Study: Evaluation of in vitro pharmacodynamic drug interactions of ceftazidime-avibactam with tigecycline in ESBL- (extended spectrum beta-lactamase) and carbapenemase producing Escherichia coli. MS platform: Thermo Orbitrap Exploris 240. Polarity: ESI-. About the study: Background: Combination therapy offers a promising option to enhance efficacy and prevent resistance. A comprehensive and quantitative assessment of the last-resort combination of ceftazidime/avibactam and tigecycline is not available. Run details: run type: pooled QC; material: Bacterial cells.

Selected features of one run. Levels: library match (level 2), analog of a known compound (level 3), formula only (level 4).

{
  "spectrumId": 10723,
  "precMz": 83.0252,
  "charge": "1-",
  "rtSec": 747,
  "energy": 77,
  "peak_list": [[41.0146, 51], [56.0357, 6], [68.0021, 8, "C2N2O-•"], [83.0253, 100, "C3H3N2O- precursor"]]
}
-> C3H3N2O-; most likely C3H4N2O as [M-H]-. No structure assigned.
Candidates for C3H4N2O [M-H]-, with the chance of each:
N-cyanoacetamide, CC(=O)NC#N, p=0.36
something else, p=0.64

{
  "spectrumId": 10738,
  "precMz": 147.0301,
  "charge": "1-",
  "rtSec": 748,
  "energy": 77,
  "peak_list": [[57.0347, 40, "C3H5O-"], [85.0296, 35, "C4H5O2-"], [101.0245, 25, "C4H5O3-"], [103.0403, 30, "C4H7O3-"], [129.0196, 100, "C5H5O4-"], [147.0301, 22, "C5H7O5- precursor"]]
}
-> [M-H]-, C5H8O5, O=C(O)CCC(O)C(=O)O, 2-Hydroxyglutaric acid [level 2] The spectrum does not separate it from 3-Hydroxyglutaric acid (O=C(O)CC(O)CC(=O)O). Compound class: Hydroxy acids and derivatives.

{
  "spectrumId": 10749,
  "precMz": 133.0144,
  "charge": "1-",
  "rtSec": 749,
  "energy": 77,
  "peak_list": [[71.0139, 50, "C3H3O2-"], [72.9934, 19, "C2HO3-"], [115.0041, 100, "C4H3O4-"], [128.0065, 11], [133.0143, 48, "C4H5O5- precursor"]]
}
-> Composition C4H5O5-; not identified further.

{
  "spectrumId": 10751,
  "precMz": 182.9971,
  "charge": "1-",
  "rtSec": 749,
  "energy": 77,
  "peak_list": [[44.0168, 19], [79.9581, 25], [80.9653, 100, "HO3S-"], [85.0300, 36, "C4H5O2-"], [93.9856, 21], [101.0247, 25, "C4H5O3-"], [107.8659, 20], [120.9965, 22, "C3H5O3S-"], [164.9867, 25, "C4H5O5S-"], [182.9976, 77, "C4H7O6S- precursor"]]
}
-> Composition C4H7O6S-; not identified further.

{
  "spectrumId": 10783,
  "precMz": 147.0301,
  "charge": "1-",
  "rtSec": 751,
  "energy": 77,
  "peak_list": [[57.0346, 46, "C3H5O-"], [58.9577, 4], [85.0296, 46, "C4H5O2-"], [87.1200, 4], [101.0247, 23, "C4H5O3-"], [103.0403, 31, "C4H7O3-"], [129.0196, 100, "C5H5O4-"], [147.0305, 28, "C5H7O5- precursor"]]
}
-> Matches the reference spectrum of 2-Hydroxyglutaric acid. Formula C5H8O5, ion [M-H]-, structure C(CC(O)C(=O)O)C(=O)O. Could also be 3-Hydroxyglutaric acid (O=C(O)CC(O)CC(=O)O). Class: Hydroxy acids and derivatives.

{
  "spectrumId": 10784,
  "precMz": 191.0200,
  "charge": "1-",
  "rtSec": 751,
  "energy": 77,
  "peak_list": [[52.0750, 7], [57.0345, 11, "C3H5O-"], [85.0295, 40, "C4H5O2-"], [87.0089, 75, "C3H3O3-"], [111.0090, 100, "C5H3O3-"], [129.0203, 9, "C5H5O4-"], [191.0207, 12, "C6H7O7- precursor"]]
}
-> Putatively Citric acid (C6H8O7, [M-H]-): O=C(O)CC(O)(CC(=O)O)C(=O)O Isomers are not excluded.

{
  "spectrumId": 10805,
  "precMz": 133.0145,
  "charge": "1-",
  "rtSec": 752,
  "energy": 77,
  "peak_list": [[43.0190, 13, "C2H3O-"], [71.0139, 62, "C3H3O2-"], [89.0248, 13, "C3H5O3-"], [101.9887, 12], [115.0039, 100, "C4H3O4-"], [128.0842, 13], [133.0146, 61, "C4H5O5- precursor"]]
}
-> Composition C4H5O5-; not identified further.

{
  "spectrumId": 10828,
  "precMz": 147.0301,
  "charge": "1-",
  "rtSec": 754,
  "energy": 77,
  "peak_list": [[57.0348, 40, "C3H5O-"], [85.0296, 51, "C4H5O2-"], [101.0247, 29, "C4H5O3-"], [103.0403, 32, "C4H7O3-"], [129.0197, 100, "C5H5O4-"], [147.0301, 25, "C5H7O5- precursor"]]
}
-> C5H8O5, seen as [M-H]-. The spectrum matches 2-Hydroxyglutaric acid, O=C(O)CCC(O)C(=O)O (MSI level 2). Alternative with the same formula: 3-Hydroxyglutaric acid (O=C(O)CC(O)CC(=O)O). (Organic acids and derivatives / Hydroxy acids and derivatives)

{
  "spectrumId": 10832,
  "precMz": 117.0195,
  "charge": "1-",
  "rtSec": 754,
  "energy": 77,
  "peak_list": [[73.0296, 100, "C3H5O2-"], [77.0439, 7], [87.0891, 8], [99.0097, 9, "C4H3O3-"], [99.9259, 54], [117.0197, 29, "C4H5O4- precursor"]]
}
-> Composition C4H5O4-; not identified further.

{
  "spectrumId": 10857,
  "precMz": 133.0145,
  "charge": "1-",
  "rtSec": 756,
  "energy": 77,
  "peak_list": [[43.0191, 8, "C2H3O-"], [71.0139, 56, "C3H3O2-"], [72.9934, 15, "C2HO3-"], [89.0247, 10, "C3H5O3-"], [115.0039, 100, "C4H3O4-"], [130.8714, 5], [133.0145, 51, "C4H5O5- precursor"]]
}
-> Level 2: Malic acid | C4H6O5 | [M-H]- | O=C(O)CC(O)C(=O)O No standard was run, so an isomer is possible.

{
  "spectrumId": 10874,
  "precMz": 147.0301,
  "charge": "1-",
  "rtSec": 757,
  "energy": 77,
  "peak_list": [[57.0347, 38, "C3H5O-"], [61.9886, 10], [85.0297, 33, "C4H5O2-"], [97.9850, 3], [101.0245, 26, "C4H5O3-"], [103.0403, 25, "C4H7O3-"], [129.0196, 100, "C5H5O4-"], [147.0300, 23, "C5H7O5- precursor"]]
}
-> Putatively 2-Hydroxyglutaric acid (C5H8O5, [M-H]-): O=C(O)CCC(O)C(=O)O The spectrum does not separate it from 3-Hydroxyglutaric acid (O=C(O)CC(O)CC(=O)O). Compound class: Organic acids and derivatives > Hydroxy acids and derivatives.

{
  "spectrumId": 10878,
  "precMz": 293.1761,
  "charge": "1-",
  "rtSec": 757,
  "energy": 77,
  "peak_list": [[66.9440, 10], [78.9594, 19], [87.1058, 12], [96.9696, 23], [186.9237, 15], [220.1476, 48, "C14H20O2-•"], [221.1547, 100, "C14H21O2-"], [236.1066, 61, "C13H16O4-•"]]
}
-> C17H25O4-; most likely C17H26O4 as [M-H]-. No structure assigned.
Candidates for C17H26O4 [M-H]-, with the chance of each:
CC(C)(C)C1=CC(O)(CCC(=O)O)C=C(C(C)(C)C)C1=O, p=0.28
ethyl 2,5-ditert-butyl-3,4-dihydroxybenzoate, CCOC(=O)c1cc(C(C)(C)C)c(O)c(O)c1C(C)(C)C, p=0.04
CCOC(=O)C1=CC(O)(C(C)(C)C)C(=O)C(C(C)(C)C)=C1, p=0.03
something else, p=0.65

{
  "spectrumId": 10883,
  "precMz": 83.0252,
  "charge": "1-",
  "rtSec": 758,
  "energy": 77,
  "peak_list": [[40.0068, 10], [41.0146, 41], [68.0019, 6, "C2N2O-•"], [83.0253, 100, "C3H3N2O- precursor"]]
}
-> C3H3N2O-; most likely C3H4N2O as [M-H]-. No structure assigned.
Candidates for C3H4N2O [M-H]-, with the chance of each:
N-cyanoacetamide, CC(=O)NC#N, p=0.43
something else, p=0.57

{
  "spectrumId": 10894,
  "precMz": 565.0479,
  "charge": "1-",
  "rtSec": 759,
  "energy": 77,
  "peak_list": [[62.9641, 3], [78.9591, 100, "O3P-"], [96.9697, 16, "H2O4P-"], [111.0204, 3, "C4H3N2O2-"], [120.9697, 2, "C2H2O4P-"], [158.9254, 9], [211.0016, 4, "C5H8O7P-"], [241.0121, 7, "C6H10O8P-"], [272.9574, 5, "C5H7O9P2-"], [320.9793, 2, "C6H11O11P2-"], [323.0291, 26, "C9H12N2O9P-"], [384.9853, 4, "C9H11N2O11P2-"]]
}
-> C15H24N2O17P2, seen as [M-H]-. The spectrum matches Uridine diphosphate glucose, O=c1ccn(C2OC(COP(=O)(O)OP(=O)(O)OC3OC(CO)C(O)C(O)C3O)C(O)C2O)c(=O)[nH]1 (MSI level 2). No standard was run, so an isomer is possible.

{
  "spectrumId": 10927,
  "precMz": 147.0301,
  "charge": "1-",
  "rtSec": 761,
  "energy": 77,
  "peak_list": [[42.0040, 3], [49.0772, 3], [57.0346, 42, "C3H5O-"], [61.9884, 17], [85.0297, 39, "C4H5O2-"], [101.0248, 26, "C4H5O3-"], [103.0402, 31, "C4H7O3-"], [129.0196, 100, "C5H5O4-"], [147.0308, 20, "C5H7O5- precursor"]]
}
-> 2-Hydroxyglutaric acid, C5H8O5, [M-H]-, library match (level 2). SMILES C(=O)(O)C(O)CCC(=O)O The spectrum does not separate it from 3-Hydroxyglutaric acid (O=C(O)CC(O)CC(=O)O). Compound class: Hydroxy acids and derivatives.

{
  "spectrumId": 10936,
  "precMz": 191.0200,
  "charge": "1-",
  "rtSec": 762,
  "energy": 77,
  "peak_list": [[57.0348, 17, "C3H5O-"], [59.9849, 7], [60.9380, 6], [85.0296, 40, "C4H5O2-"], [87.0087, 50, "C3H3O3-"], [111.0090, 100, "C5H3O3-"], [129.0188, 8, "C5H5O4-"], [147.8368, 6]]
}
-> Putatively Citric acid (C6H8O7, [M-H]-): O=C(O)CC(O)(CC(=O)O)C(=O)O. Compound class: Carboxylic acids and derivatives.

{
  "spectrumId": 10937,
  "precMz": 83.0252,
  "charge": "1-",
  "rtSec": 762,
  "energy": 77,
  "peak_list": [[40.0069, 10], [41.0146, 34], [41.9986, 7, "CNO-"], [83.0253, 100, "C3H3N2O- precursor"]]
}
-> C3H3N2O-; most likely C3H4N2O as [M-H]-. No structure assigned.
Candidates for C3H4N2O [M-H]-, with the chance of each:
N-cyanoacetamide, CC(=O)NC#N, p=0.31
something else, p=0.69

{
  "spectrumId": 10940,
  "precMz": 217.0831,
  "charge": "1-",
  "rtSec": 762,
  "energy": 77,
  "peak_list": [[59.0139, 100, "C2H3O2-"], [78.9594, 20], [88.0407, 12, "C3H6NO2-"], [96.9696, 22], [174.9929, 29]]
}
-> C8H13N2O5-; most likely C8H14N2O5 as [M-H]-. No structure assigned. Class: Carboxylic acids and derivatives.
Candidates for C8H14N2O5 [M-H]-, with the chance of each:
Alanine glutamate, CC(N)C(=O)NC(CCC(=O)O)C(=O)O, p=0.22
CC(=O)OCC(NC(=O)C(C)N)C(=O)O (in silico), p=0.13
something else, p=0.65

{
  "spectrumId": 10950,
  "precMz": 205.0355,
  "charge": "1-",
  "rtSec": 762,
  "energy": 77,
  "peak_list": [[59.9421, 43], [62.0569, 45], [99.0452, 61, "C5H7O2-"], [125.0247, 100, "C6H5O3-"], [145.0141, 65, "C5H5O5-"], [146.0303, 52]]
}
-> Composition C7H9O7-; not identified further.

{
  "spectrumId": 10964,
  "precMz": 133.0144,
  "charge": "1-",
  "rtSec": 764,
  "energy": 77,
  "peak_list": [[43.0191, 17, "C2H3O-"], [71.0140, 50, "C3H3O2-"], [72.9935, 13, "C2HO3-"], [89.0247, 7, "C3H5O3-"], [115.0040, 100, "C4H3O4-"], [133.0144, 42, "C4H5O5- precursor"]]
}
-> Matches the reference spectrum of Malic acid. Formula C4H6O5, ion [M-H]-, structure C(=O)(O)CC(O)C(=O)O. A positional isomer or stereoisomer could give the same spectrum.

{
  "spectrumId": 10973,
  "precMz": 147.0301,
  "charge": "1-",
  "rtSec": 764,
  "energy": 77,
  "peak_list": [[57.0346, 41, "C3H5O-"], [61.9884, 22], [82.0655, 4], [85.0299, 39, "C4H5O2-"], [101.0246, 28, "C4H5O3-"], [103.0400, 27, "C4H7O3-"], [129.0197, 100, "C5H5O4-"], [147.0303, 20, "C5H7O5- precursor"]]
}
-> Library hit: 2-Hydroxyglutaric acid; C5H8O5; [M-H]-; O=C(O)CCC(O)C(=O)O. The isomer 3-Hydroxyglutaric acid (O=C(O)CC(O)CC(=O)O) fits about as well.

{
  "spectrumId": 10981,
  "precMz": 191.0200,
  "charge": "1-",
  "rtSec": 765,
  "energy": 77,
  "peak_list": [[57.0349, 12, "C3H5O-"], [77.9559, 8], [83.1026, 8], [85.0297, 31, "C4H5O2-"], [87.0091, 53, "C3H3O3-"], [111.0090, 100, "C5H3O3-"], [129.0198, 11, "C5H5O4-"], [148.9873, 7]]
}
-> [M-H]- of Citric acid (C6H8O7); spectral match. O=C(O)CC(O)(CC(=O)O)C(=O)O Stereochemistry is not determined. (Organic acids and derivatives > Carboxylic acids and derivatives)

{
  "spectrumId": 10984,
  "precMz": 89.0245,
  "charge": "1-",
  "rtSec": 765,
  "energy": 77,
  "peak_list": [[40.0530, 9], [40.9440, 9], [41.0035, 11, "C2HO-"], [43.0190, 42, "C2H3O-"], [81.0576, 9], [89.0246, 100, "C3H5O3- precursor"]]
}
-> Composition C3H5O3-; not identified further.

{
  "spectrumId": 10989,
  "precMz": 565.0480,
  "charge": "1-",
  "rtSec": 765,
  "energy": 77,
  "peak_list": [[78.9591, 100, "O3P-"], [96.9697, 18, "H2O4P-"], [111.0202, 4, "C4H3N2O2-"], [138.9802, 2, "C2H4O5P-"], [150.9800, 3, "C3H4O5P-"], [158.9257, 10], [211.0017, 4, "C5H8O7P-"], [241.0125, 7, "C6H10O8P-"], [272.9576, 6], [280.0230, 3, "C8H11NO8P-"], [320.9792, 4, "C6H11O11P2-"], [323.0290, 40, "C9H12N2O9P-"], [384.9849, 7, "C9H11N2O11P2-"], [402.9974, 3]]
}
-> [M-H]-, C15H24N2O17P2, O=c1ccn(C2OC(COP(=O)(O)OP(=O)(O)OC3OC(CO)C(O)C(O)C3O)C(O)C2O)c(=O)[nH]1, Uridine diphosphate glucose [level 2] A positional isomer or stereoisomer could give the same spectrum. (Nucleosides, nucleotides, and analogues / Pyrimidine nucleotides)

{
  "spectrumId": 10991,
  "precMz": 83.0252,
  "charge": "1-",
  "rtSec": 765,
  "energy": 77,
  "peak_list": [[40.0067, 5], [41.0146, 36], [61.0526, 5], [68.0018, 6, "C2N2O-•"], [83.0252, 100, "C3H3N2O- precursor"]]
}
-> C3H3N2O-; most likely C3H4N2O as [M-H]-. No structure assigned.
Candidates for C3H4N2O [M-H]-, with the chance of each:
N-cyanoacetamide, CC(=O)NC#N, p=0.43
something else, p=0.57

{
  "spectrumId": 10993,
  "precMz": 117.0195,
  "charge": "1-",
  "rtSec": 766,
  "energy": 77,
  "peak_list": [[40.9940, 7], [57.0245, 8], [73.0296, 100, "C3H5O2-"], [99.0095, 13, "C4H3O3-"], [99.9262, 68], [117.0197, 31, "C4H5O4- precursor"]]
}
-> Composition C4H5O4-; not identified further.

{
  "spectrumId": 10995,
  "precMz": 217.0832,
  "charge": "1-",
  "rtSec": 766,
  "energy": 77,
  "peak_list": [[55.9298, 5], [59.0139, 100, "C2H3O2-"], [78.0496, 5], [78.9593, 16], [87.0569, 4, "C3H7N2O-"], [88.0407, 9, "C3H6NO2-"], [96.9697, 9], [129.1037, 5, "C6H13N2O-"], [132.8376, 4], [173.0937, 6, "C7H13N2O3-"], [174.9924, 28]]
}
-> C8H13N2O5-; most likely C8H14N2O5 as [M-H]-. No structure assigned. Class: Carboxylic acids and derivatives.
Candidates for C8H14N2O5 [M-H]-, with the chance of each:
Alanine glutamate, CC(N)C(=O)NC(CCC(=O)O)C(=O)O, p=0.22
CC(=O)OCC(NC(=O)C(C)N)C(=O)O (in silico), p=0.13
something else, p=0.65

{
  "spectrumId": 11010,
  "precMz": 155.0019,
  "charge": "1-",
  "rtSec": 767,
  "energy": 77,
  "peak_list": [[75.0088, 62, "C2H3O3-"], [96.9605, 100, "HO4S-"], [140.9859, 46, "C2H5O5S-"]]
}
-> Composition C3H7O5S-; not identified further.

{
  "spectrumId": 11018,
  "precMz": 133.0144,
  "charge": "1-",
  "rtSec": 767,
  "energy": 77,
  "peak_list": [[43.0191, 11, "C2H3O-"], [71.0141, 53, "C3H3O2-"], [72.9933, 16, "C2HO3-"], [89.0249, 6, "C3H5O3-"], [99.9266, 5], [115.0039, 100, "C4H3O4-"], [133.0147, 47, "C4H5O5- precursor"]]
}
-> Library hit: Malic acid; C4H6O5; [M-H]-; O=C(O)CC(O)C(=O)O. Isomers are not excluded.

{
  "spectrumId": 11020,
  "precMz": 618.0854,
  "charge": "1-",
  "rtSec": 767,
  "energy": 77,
  "peak_list": [[78.9591, 100, "O3P-"], [96.9694, 12, "H2O4P-"], [120.9702, 10, "C2H2O4P-"], [134.0473, 7, "C5H4N5-"], [158.9255, 6], [271.0226, 53], [346.0568, 22], [408.0104, 5], [430.3281, 3]]
}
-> Composition C17H26N5O16P2-; not identified further.
